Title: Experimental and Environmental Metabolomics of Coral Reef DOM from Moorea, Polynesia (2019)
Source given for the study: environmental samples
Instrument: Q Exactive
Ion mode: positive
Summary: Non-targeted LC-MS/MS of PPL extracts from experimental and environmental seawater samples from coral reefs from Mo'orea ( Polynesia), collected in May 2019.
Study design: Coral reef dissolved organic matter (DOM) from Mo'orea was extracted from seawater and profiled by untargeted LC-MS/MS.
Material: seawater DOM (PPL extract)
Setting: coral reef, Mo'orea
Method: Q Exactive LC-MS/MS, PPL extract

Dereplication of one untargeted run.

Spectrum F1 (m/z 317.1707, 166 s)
strong (>30%): 86.0602 [C4H8NO+]
medium (5-30%): 87.0441 [C4H7O2+] 100.0758 [C5H10NO+] 128.1071 [C7H14NO+] 150.0915 [C9H12NO+] 178.0892 196.1005 214.1119 255.1771
weak (<5%): 83.0857 [C6H11+] 104.0706 111.0441 129.1105 152.1072 186.1156 256.1805 272.2045 299.1699
Result: Likely formula C14H24N2O6 ([M+H]+, ion C14H25N2O6+). Likely class: Carboxylic acids and derivatives. (p = 0.96).
Candidates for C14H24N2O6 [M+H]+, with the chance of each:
- 52% 4-{5-[(3-carboxypropyl)carbamoyl]pentanamido}butanoic acid, O=C(O)CCCNC(=O)CCCCC(=O)NCCCC(=O)O
- 48% other

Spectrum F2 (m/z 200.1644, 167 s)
strong (>30%): 114.0914 [C6H12NO+ (loss of C5H10O)] 200.1645 [precursor]
medium (5-30%): 132.1019 [C6H14NO2+ (loss of C5H8)]
weak (<5%): 79.0545 [C6H7+] 96.0808 [C6H10N+] 97.0649 [C6H9O+] 98.0602 100.0756 112.0759 112.1122 115.0754 [C6H11O2+ (loss of C5H11N)] 140.0704 154.0859 154.1225 158.0809 164.1073 182.0810 182.1175
Result: Likely formula C11H21NO2 ([M+H]+, ion C11H22NO2+). Likely class: Fatty Acyls. (p = 0.92).
Candidates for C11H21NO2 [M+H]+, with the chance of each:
- 14% 6-(cyclopentylamino)hexanoic acid, O=C(O)CCCCCNC1CCCC1
- 3% cyclopentyl 6-aminohexanoate, NCCCCCC(=O)OC1CCCC1
- 83% other

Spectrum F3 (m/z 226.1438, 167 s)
strong (>30%): 89.0598 103.0754 [C5H11O2+] 198.1489 [C11H20NO2+ (loss of CO)] 209.1386 226.1408
medium (5-30%): 81.0700 [C6H9+] 84.0809 [C5H10N+] 98.0965 [C6H12N+] 99.0805 [C6H11O+] 116.1070 [C6H14NO+] 133.0860 137.0598 [C8H9O2+ (loss of C4H11NO)] 144.1020 [C7H14NO2+ (loss of C5H6O)] 147.1016 [C7H15O3+ (loss of C5H5N)] 190.1225 [C12H16NO+ (loss of 2 H2O)] 208.0606 208.0951 208.1311
Result: Composition C12H20NO3+; not identified further. (p = 0.99)

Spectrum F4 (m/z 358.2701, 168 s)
strong (>30%): 100.1121 [C6H14N+] 114.0914 [C6H12NO+] 358.2695 [precursor]
medium (5-30%): 209.1649 [C12H21N2O+] 227.1756 [C12H23N2O2+] 323.1128 340.2594 [C18H34N3O3+ (loss of H2O)]
weak (<5%): 100.0758 [C5H10NO+] 117.1385 [C6H17N2+] 196.1333 [C11H18NO2+] 241.1548 [C12H21N2O3+] 242.1393 [C12H20NO4+] 259.0966 277.1070 295.1178 305.1017 322.2495 [C18H32N3O2+ (loss of 2 H2O)] 341.1244
Result: Likely formula C18H35N3O4 ([M+H]+, ion C18H36N3O4+). Likely class: Fatty Acyls. (p = 0.95).
Candidates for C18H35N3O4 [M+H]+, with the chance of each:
- 6% 6-[6-(6-aminohexanoylamino)hexanoylamino]hexanoic acid, NCCCCCC(=O)NCCCCCC(=O)NCCCCCC(=O)O
- 5% NCCCCCCNC(=O)CCCCC(=O)NCCCCCC(=O)O (in silico)
- 89% other

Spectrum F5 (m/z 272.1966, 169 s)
strong (>30%): 100.1120 [C6H14N+] 128.1069 [C7H14NO+] 227.1753 [C12H23N2O2+ (loss of CH3NO)] 255.1702 [C13H23N2O3+ (loss of NH3)]
medium (5-30%): 83.0856 [C6H11+] 145.1334 [C7H17N2O+] 209.1647 [C12H21N2O+ (loss of CH5NO2)] 272.1966 [precursor]
weak (<5%): 100.0756 111.0439 114.0913 117.1385 128.0706 210.1489 237.1597
Result: Best ion formula, uncertain: C13H26N3O3+. Likely class: Carboxylic acids and derivatives. (p = 0.87)

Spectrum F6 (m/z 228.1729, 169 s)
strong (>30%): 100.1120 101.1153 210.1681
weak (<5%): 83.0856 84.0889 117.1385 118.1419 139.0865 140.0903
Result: No confident match or formula.

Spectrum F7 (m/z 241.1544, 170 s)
strong (>30%): 114.0914 [C6H12NO+]
medium (5-30%): 96.0808 [C6H10N+] 100.0757 [C5H10NO+] 111.0441 [C6H7O2+] 128.0706 [C6H10NO2+] 206.1176 [C12H16NO2+ (loss of H2O + NH3)] 224.1282 [C12H18NO3+ (loss of NH3)] 241.1546 [precursor]
weak (<5%): 79.0544 83.0492 95.0491 97.0648 [C6H9O+] 177.0907 178.1226 [C11H16NO+ (loss of CH5NO2)] 180.1382 196.0966 196.1328 213.1599
Result: Composition C12H21N2O3+; not identified further. (p = 1.00)

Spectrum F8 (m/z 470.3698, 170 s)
strong (>30%): 100.1121 [C6H14N+] 470.3704 [precursor]
medium (5-30%): 182.1539 [C11H20NO+] 209.1649 [C12H21N2O+] 210.1489 [C12H20NO2+] 227.1755 [C12H23N2O2+] 244.2021 [C12H26N3O2+] 343.3068 [C18H39N4O2+] 453.3437 [C24H45N4O4+ (loss of NH3)]
weak (<5%): 111.0441 [C6H7O2+] 128.0706 [C6H10NO2+] 226.1914 [C12H24N3O+] 326.2802 [C18H36N3O2+] 336.2290 389.1248 435.1346 435.3330 [C24H43N4O3+ (loss of H2O + NH3)] 452.3597 [C24H46N5O3+ (loss of H2O)]
Result: Likely formula C24H47N5O4 ([M+H]+, ion C24H48N5O4+). (p = 0.98)

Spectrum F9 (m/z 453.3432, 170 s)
strong (>30%): 100.1120 [C6H14N+] 227.1754 [C12H23N2O2+]
medium (5-30%): 209.1648 [C12H21N2O+]
weak (<5%): 83.0856
Result: Composition C24H45N4O4+; not identified further. (p = 0.91)

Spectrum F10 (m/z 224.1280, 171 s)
strong (>30%): 96.0819 114.0914 [C6H12NO+] 178.1226 [C11H16NO+ (loss of CH2O2)] 206.1177 [C12H16NO2+ (loss of H2O)] 224.1284 [precursor]
medium (5-30%): 87.0453 89.0609 103.0755 [C5H11O2+] 110.0602 [C6H8NO+] 121.0860 [C5H13O3+] 131.0703 [C6H11O3+ (loss of C6H7N)] 133.0860 178.0868 [C10H12NO2+ (loss of C2H6O)] 180.1383 [C11H18NO+ (loss of CO2)] 206.0813 206.1543 207.1229 209.0909
Result: Composition C12H18NO3+; not identified further. (p = 1.00)

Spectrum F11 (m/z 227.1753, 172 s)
strong (>30%): 100.1120 [C6H14N+] 227.1754 [precursor]
medium (5-30%): 209.1648 [C12H21N2O+ (loss of H2O)]
weak (<5%): 83.0856 [C6H11+] 117.1386 139.0866
Result: Composition C12H23N2O2+; not identified further. (p = 1.00)

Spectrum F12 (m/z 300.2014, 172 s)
strong (>30%): 89.0598 [C4H9O2+ from *CCOCCO] 133.0859 [C6H13O3+ from *CCOCCOCCO] 283.1753 [C12H27O7+ (loss of NH3)]
medium (5-30%): 177.1122 227.1755
weak (<5%): 87.0441 100.1121 107.0703 151.0965 195.1227 209.1649 236.0915 239.1491 254.1024 265.1076 282.0973
Result: [M+NH4]+ of C12H26O7: Hexaethylene glycol, OCCOCCOCCOCCOCCOCCO. Likely class: Organooxygen compounds. (p = 0.95).
Candidates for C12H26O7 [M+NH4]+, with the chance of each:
- 95% Hexaethylene glycol, OCCOCCOCCOCCOCCOCCO
- 5% other

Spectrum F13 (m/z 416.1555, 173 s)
strong (>30%): 271.0967 [C16H15O4+] 289.1072 [C16H17O5+] 317.1022 [C17H17O6+ (loss of CH9NO4)] 317.1388 335.1130 [C17H19O7+ (loss of CH7NO3)] 345.0968 [C18H17O7+ (loss of H9NO3)] 353.1240 [C17H21O8+ (loss of CH5NO2)] 363.1076 [C18H19O8+ (loss of 2 H2O + NH3)] 381.1183 [C18H21O9+ (loss of H2O + NH3)] 399.1295 [C18H23O10+ (loss of NH3)]
medium (5-30%): 210.1491 [C12H20NO2+] 243.1023 [C15H15O3+] 273.1123 [C16H17O4+] 299.0914 [C17H15O5+] 307.1181 [C16H19O6+] 335.0759 [C16H15O8+ (loss of C2H11NO2)] 345.1343 363.1453
Result: Composition C18H26NO10+; not identified further. (p = 1.00)

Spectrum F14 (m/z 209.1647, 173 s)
strong (>30%): 100.1121 [C6H14N+] 209.1650 [precursor]
medium (5-30%): 82.0653 [C5H8N+] 83.0857 [C6H11+] 89.0598 103.0754 110.0601 [C6H8NO+ (loss of C6H13N)] 127.0867 [C6H11N2O+ (loss of C6H10)] 139.0867 [C7H11N2O+ (loss of C5H10)]
weak (<5%): 84.0809 [C5H10N+] 96.0808 98.0966 128.0708 133.0860 164.1071 191.1252 192.1019 192.1382
Result: Composition C12H21N2O+; not identified further. (p = 0.91)

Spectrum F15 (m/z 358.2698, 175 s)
strong (>30%): 100.1121 [C6H14N+] 114.0914 [C6H12NO+] 358.2700 [precursor]
medium (5-30%): 209.1650 [C12H21N2O+] 227.1756 [C12H23N2O2+] 340.2596 [C18H34N3O3+ (loss of H2O)]
weak (<5%): 100.0758 [C5H10NO+] 117.1386 [C6H17N2+] 213.1965 [C12H25N2O+] 242.1388 [C12H20NO4+] 259.0965 277.1076 295.1183 305.1024 308.2336 [C17H30N3O2+ (loss of CH6O2)] 322.2491 [C18H32N3O2+ (loss of 2 H2O)] 323.1136 341.1222
Result: Likely formula C18H35N3O4 ([M+H]+, ion C18H36N3O4+). Likely class: Fatty Acyls. (p = 0.96).
Candidates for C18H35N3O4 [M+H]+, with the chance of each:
- 6% 6-[6-(6-aminohexanoylamino)hexanoylamino]hexanoic acid, NCCCCCC(=O)NCCCCCC(=O)NCCCCCC(=O)O
- 5% NCCCCCCNC(=O)CCCCC(=O)NCCCCCC(=O)O (in silico)
- 89% other

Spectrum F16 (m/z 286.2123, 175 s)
strong (>30%): 100.1121 [C6H14N+] 114.0914 [C6H12NO+] 142.1228 [C8H16NO+] 269.1861 [C14H25N2O3+ (loss of NH3)]
medium (5-30%): 83.0857 [C6H11+] 100.0757 [C5H10NO+] 128.0706 [C6H10NO2+] 156.1021 [C8H14NO2+] 159.1494 [C8H19N2O+] 170.1176 [C9H16NO2+] 210.1490 [C12H20NO2+ (loss of C2H8N2O)] 224.1282 228.1596 [C12H22NO3+ (loss of C2H6N2)] 241.1549 [C12H21N2O3+ (loss of C2H7N)] 286.2117 [precursor]
weak (<5%): 96.0808 [C6H10N+] 111.0442 [C6H7O2+] 227.1758 [C12H23N2O2+ (loss of C2H5NO)]
Result: Likely formula C14H27N3O3 ([M+H]+, ion C14H28N3O3+). (p = 0.81).
Candidates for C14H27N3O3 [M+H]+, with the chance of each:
- 19% CC(=O)NCCCCCCNC(=O)CCCCC(N)=O (in silico)
- 81% other

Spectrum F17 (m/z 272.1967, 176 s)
strong (>30%): 100.1120 [C6H14N+] 128.1069 [C7H14NO+] 227.1754 [C12H23N2O2+ (loss of CH3NO)] 255.1702 [C13H23N2O3+ (loss of NH3)]
medium (5-30%): 83.0856 [C6H11+] 145.1335 [C7H17N2O+] 209.1648 [C12H21N2O+ (loss of CH5NO2)] 272.1967 [precursor]
weak (<5%): 100.0757 111.0440 114.0913 117.1385 128.0706 [C6H10NO2+] 210.1490 237.1598 244.2018
Result: Composition C13H26N3O3+; not identified further. Likely class: Carboxylic acids and derivatives. (p = 0.96)

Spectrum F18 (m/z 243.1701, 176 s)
strong (>30%): 98.0964 [C6H12N+] 198.1488 [C11H20NO2+ (loss of CH3NO)] 226.1438 [C12H20NO3+ (loss of NH3)]
medium (5-30%): 81.0700 [C6H9+] 99.0804 [C6H11O+] 100.0756 [C5H10NO+] 111.0440 [C6H7O2+] 114.0913 [C6H12NO+] 115.0947 116.1070 [C6H14NO+] 128.0706 [C6H10NO2+] 243.1705 [precursor]
weak (<5%): 85.0649 142.0862 164.1434 208.1332 215.1473 225.1598
Result: Composition C12H23N2O3+; not identified further. (p = 1.00).
Candidates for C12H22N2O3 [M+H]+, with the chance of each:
- 11% NC(=O)CCCCC(=O)NCCCCCC=O (in silico)
- 89% other

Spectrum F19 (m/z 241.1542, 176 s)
strong (>30%): 114.0914 [C6H12NO+] 128.0707 [C6H10NO2+] 241.1548 [precursor]
medium (5-30%): 96.0808 [C6H10N+] 97.0649 [C6H9O+] 100.0757 [C5H10NO+] 111.0441 [C6H7O2+] 178.1227 [C11H16NO+ (loss of CH5NO2)] 206.1177 [C12H16NO2+ (loss of H2O + NH3)] 224.1282 [C12H18NO3+ (loss of NH3)]
weak (<5%): 79.0545 [C6H7+] 83.0494 100.1120 [C6H14N+] 135.0804 [C9H11O+] 163.0755 177.0905 [C11H13O2+ (loss of CH8N2O)] 213.1602 223.1473
Result: Composition C12H21N2O3+; not identified further. (p = 1.00)

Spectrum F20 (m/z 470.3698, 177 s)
strong (>30%): 100.1121 [C6H14N+] 470.3706 [precursor]
medium (5-30%): 209.1650 [C12H21N2O+] 210.1490 [C12H20NO2+] 227.1756 [C12H23N2O2+] 244.2025 [C12H26N3O2+] 343.3072 [C18H39N4O2+] 453.3438 [C24H45N4O4+ (loss of NH3)]
weak (<5%): 111.0441 [C6H7O2+] 128.0707 [C6H10NO2+] 182.1540 [C11H20NO+] 226.1918 [C12H24N3O+] 326.2806 [C18H36N3O2+] 336.2285 337.2124 435.1322 435.3337 [C24H43N4O3+ (loss of H2O + NH3)] 452.3604 [C24H46N5O3+ (loss of H2O)]
Result: Likely formula C24H47N5O4 ([M+H]+, ion C24H48N5O4+). (p = 0.98)

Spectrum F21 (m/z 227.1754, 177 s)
strong (>30%): 100.1121 [C6H14N+] 227.1755 [precursor]
medium (5-30%): 209.1649 [C12H21N2O+ (loss of H2O)]
weak (<5%): 83.0857 [C6H11+] 117.1386 139.0865
Result: Composition C12H23N2O2+; not identified further. (p = 1.00)

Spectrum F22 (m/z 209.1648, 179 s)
strong (>30%): 100.1121 [C6H14N+] 209.1649 [precursor]
medium (5-30%): 82.0653 [C5H8N+] 83.0857 [C6H11+] 110.0601 [C6H8NO+ (loss of C6H13N)] 127.0867 [C6H11N2O+ (loss of C6H10)] 139.0867 [C7H11N2O+ (loss of C5H10)] 192.1020
weak (<5%): 84.0809 [C5H10N+] 96.0444 96.0808 98.0966 128.0707 135.0804 164.1073 [C10H14NO+ (loss of C2H7N)] 191.1245 192.1387
Result: Composition C12H21N2O+; not identified further. (p = 1.00)

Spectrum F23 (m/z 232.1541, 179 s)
strong (>30%): 86.0965 [C5H12N+] 168.1384 [C10H18NO+ (loss of CH2O2 + H2O)] 186.1489 [C10H20NO2+ (loss of CH2O2)] 196.1332 [C11H18NO2+ (loss of 2 H2O)] 214.1438 [C11H20NO3+ (loss of H2O)]
medium (5-30%): 87.0805 [C5H11O+] 100.0393 [C4H6NO2+] 100.0757 [C5H10NO+] 104.1070 [C5H14NO+] 111.0441 [C6H7O2+] 112.0757 [C6H10NO+] 114.0914 [C6H12NO+] 128.0706 [C6H10NO2+] 140.0706 214.1079 232.1525 [precursor]
weak (<5%): 129.0547 168.1021
Result: Composition C11H22NO4+; not identified further. (p = 1.00)

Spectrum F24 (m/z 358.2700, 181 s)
strong (>30%): 100.1121 [C6H14N+] 114.0914 [C6H12NO+] 358.2700 [precursor]
medium (5-30%): 209.1648 [C12H21N2O+] 227.1755 [C12H23N2O2+] 308.2333 [C17H30N3O2+ (loss of CH6O2)] 340.2595 [C18H34N3O3+ (loss of H2O)]
weak (<5%): 83.0856 100.0757 [C5H10NO+] 117.1386 [C6H17N2+] 213.1961 [C12H25N2O+] 242.1386 [C12H20NO4+] 277.1073 305.1024 322.2490 [C18H32N3O2+ (loss of 2 H2O)] 323.1132 326.2438 [C17H32N3O3+ (loss of CH4O)] 341.1245
Result: Likely formula C18H35N3O4 ([M+H]+, ion C18H36N3O4+). Likely class: Fatty Acyls. (p = 0.97).
Candidates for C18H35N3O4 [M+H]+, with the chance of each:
- 6% 6-[6-(6-aminohexanoylamino)hexanoylamino]hexanoic acid, NCCCCCC(=O)NCCCCCC(=O)NCCCCCC(=O)O
- 5% NCCCCCCNC(=O)CCCCC(=O)NCCCCCC(=O)O (in silico)
- 89% other

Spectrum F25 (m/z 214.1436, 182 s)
strong (>30%): 86.0965 [C5H12N+] 196.1332 [C11H18NO2+ (loss of H2O)] 214.1436 [precursor]
medium (5-30%): 96.0808 [C6H10N+] 100.0758 [C5H10NO+] 111.0441 [C6H7O2+] 114.0914 [C6H12NO+] 128.0706 [C6H10NO2+ (loss of C5H10O)] 140.0706 [C7H10NO2+ (loss of C4H10O)] 168.1384 [C10H18NO+ (loss of CH2O2)] 186.1490 [C10H20NO2+ (loss of CO)] 196.0970 197.0809
weak (<5%): 87.0806 [C5H11O+] 112.0759 [C6H10NO+] 154.0859 [C8H12NO2+ (loss of C3H8O)] 168.1019 [C9H14NO2+ (loss of C2H6O)] 178.1225 [C11H16NO+ (loss of 2 H2O)]
Result: Composition C11H20NO3+; not identified further. (p = 1.00) Co-elutes with F23, which gives this ion as a fragment: possibly formed in the source.

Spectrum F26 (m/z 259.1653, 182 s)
strong (>30%): 114.0913 [C6H12NO+]
medium (5-30%): 128.0706 [C6H10NO2+] 214.1437 [C11H20NO3+ (loss of CH3NO)] 242.1387 [C12H20NO4+ (loss of NH3)] 259.1652 [precursor]
weak (<5%): 96.0807 100.0757 [C5H10NO+] 100.1120 111.0441 [C6H7O2+] 115.0752 132.1018 206.1176 224.1282
Result: Composition C12H23N2O4+; not identified further. Likely class: Fatty Acyls. (p = 1.00)

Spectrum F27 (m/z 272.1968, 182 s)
strong (>30%): 83.0857 [C6H11+] 128.1070 [C7H14NO+] 255.1704 [C13H23N2O3+ (loss of NH3)]
medium (5-30%): 100.1121 [C6H14N+] 128.0707 [C6H10NO2+] 145.1336 [C7H17N2O+] 227.1755 [C12H23N2O2+ (loss of CH3NO)] 272.1968 [precursor]
weak (<5%): 100.0757 [C5H10NO+] 111.0441 209.1649 210.1489 237.1598 244.2020
Result: Composition C13H26N3O3+; not identified further. Likely class: Carboxylic acids and derivatives. (p = 0.96)

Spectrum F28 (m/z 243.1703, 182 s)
strong (>30%): 98.0964 [C6H12N+] 198.1488 [C11H20NO2+ (loss of CH3NO)] 226.1438 [C12H20NO3+ (loss of NH3)]
medium (5-30%): 81.0700 [C6H9+] 99.0804 [C6H11O+] 100.0757 [C5H10NO+] 111.0441 [C6H7O2+] 114.0914 [C6H12NO+] 115.0947 116.1070 [C6H14NO+] 128.0706 [C6H10NO2+] 243.1704 [precursor]
weak (<5%): 83.0493 85.0649 164.1434 208.1332 215.1474 225.1600
Result: Composition C12H23N2O3+; not identified further. (p = 1.00)

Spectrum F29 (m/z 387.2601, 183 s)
strong (>30%): 100.1121 [C6H14N+] 198.1490 [C11H20NO2+] 208.1334 [C12H18NO2+] 210.1491 [C12H20NO2+] 244.2022 [C12H26N3O2+] 369.2500 [C18H33N4O4+ (loss of H2O)] 370.2341 [C18H32N3O5+ (loss of NH3)] 387.2607 [precursor]
medium (5-30%): 180.1384 [C11H18NO+] 182.1541 [C11H20NO+] 225.1600 [C12H21N2O2+] 226.1441 [C12H20NO3+] 227.1755 [C12H23N2O2+] 243.1705 [C12H23N2O3+] 260.1971 [C12H26N3O3+] 307.2018 [C17H27N2O3+ (loss of CH8N2O2)] 352.2237 [C18H30N3O4+ (loss of H2O + NH3)] 353.2075
Result: Likely formula C18H34N4O5 ([M+H]+, ion C18H35N4O5+). Likely class: Fatty Acyls. (p = 0.86)
